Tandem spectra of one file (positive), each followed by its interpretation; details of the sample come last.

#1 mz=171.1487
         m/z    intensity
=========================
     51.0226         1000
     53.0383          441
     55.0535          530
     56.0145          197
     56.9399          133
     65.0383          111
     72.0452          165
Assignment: C9H19N2O+; most likely C9H18N2O as [M+H]+. No structure assigned. Confidence 0.93. tR 90 s.
Annotated peaks: m/z 51.0226 C4H3+ (C5H16N2O lost) | m/z 53.0383 C4H5+ (C5H14N2O lost) | m/z 55.0535 C4H7+ (C5H12N2O lost) | m/z 56.0145 C2H2NO+ (C7H17N lost) | m/z 65.0383 C5H5+ (C4H14N2O lost) | m/z 72.0452 C3H6NO+ (C6H13N lost)
Ranked candidates for C9H18N2O [M+H]+: 3-Cyclohexyl-1,1-dimethylurea, CN(C)C(=O)NC1CCCCC1 (0.50) | other (0.50)

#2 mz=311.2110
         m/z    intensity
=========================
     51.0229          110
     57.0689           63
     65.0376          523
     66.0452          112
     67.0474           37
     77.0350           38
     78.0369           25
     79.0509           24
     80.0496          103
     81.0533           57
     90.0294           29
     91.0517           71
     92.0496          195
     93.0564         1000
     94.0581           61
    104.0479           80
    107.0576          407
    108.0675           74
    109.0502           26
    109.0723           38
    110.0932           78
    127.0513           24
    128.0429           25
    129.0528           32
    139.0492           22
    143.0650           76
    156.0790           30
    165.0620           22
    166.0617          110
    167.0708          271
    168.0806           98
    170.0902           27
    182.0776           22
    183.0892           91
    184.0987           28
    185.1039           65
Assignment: Composition C20H27N2O+; not identified further. Likely class: Benzene and substituted derivatives. Confidence 0.98. tR 146 s.
Annotated peaks: m/z 51.0229 C4H3+ | m/z 57.0689 C4H9+ | m/z 65.0376 C5H5+ | m/z 80.0496 C5H6N+ | m/z 92.0496 C6H6N+ | m/z 104.0479 C7H6N+ | m/z 168.0806 C12H10N+ (C8H17NO lost) | m/z 183.0892 C12H11N2+ (C8H16O lost)

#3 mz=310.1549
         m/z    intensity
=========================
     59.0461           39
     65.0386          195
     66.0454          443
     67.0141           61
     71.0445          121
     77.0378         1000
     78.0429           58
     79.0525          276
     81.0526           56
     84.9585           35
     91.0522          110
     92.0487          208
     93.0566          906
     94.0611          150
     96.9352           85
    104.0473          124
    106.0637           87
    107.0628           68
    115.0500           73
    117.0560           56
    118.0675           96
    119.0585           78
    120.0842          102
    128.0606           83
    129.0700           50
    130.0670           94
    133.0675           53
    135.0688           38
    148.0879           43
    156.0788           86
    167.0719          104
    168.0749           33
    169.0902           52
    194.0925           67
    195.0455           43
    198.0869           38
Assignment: C18H20N3O2+; most likely C18H19N3O2 as [M+H]+. No structure assigned. Confidence 0.91. tR 79 s.
Annotated peaks: m/z 65.0386 C5H5+ | m/z 77.0378 C6H5+ | m/z 79.0525 C6H7+ | m/z 92.0487 C6H6N+ | m/z 106.0637 C7H8N+ | m/z 115.0500 C4H7N2O2+ (C14H13N lost) | m/z 119.0585 C7H7N2+ (C11H13NO2 lost) | m/z 129.0700 C10H9+ (C8H11N3O2 lost) | m/z 156.0788 C11H10N+ (C7H10N2O2 lost) | m/z 194.0925 C9H12N3O2+ (C9H8 lost)

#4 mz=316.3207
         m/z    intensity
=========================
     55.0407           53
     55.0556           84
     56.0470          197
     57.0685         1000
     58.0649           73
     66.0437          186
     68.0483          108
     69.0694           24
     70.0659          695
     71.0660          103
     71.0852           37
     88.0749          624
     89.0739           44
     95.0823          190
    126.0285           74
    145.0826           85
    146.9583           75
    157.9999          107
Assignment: Composition C19H42NO2+; not identified further. Likely class: Fatty Acyls. Confidence 1.00. tR 136 s.
Annotated peaks: m/z 55.0556 C4H7+ | m/z 57.0685 C4H9+

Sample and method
Species: Antarctic bacteria
Acquired on: Agilent QTOF
Sample: medium: ES; treatment: lipopolysaccharide (LPS)
Data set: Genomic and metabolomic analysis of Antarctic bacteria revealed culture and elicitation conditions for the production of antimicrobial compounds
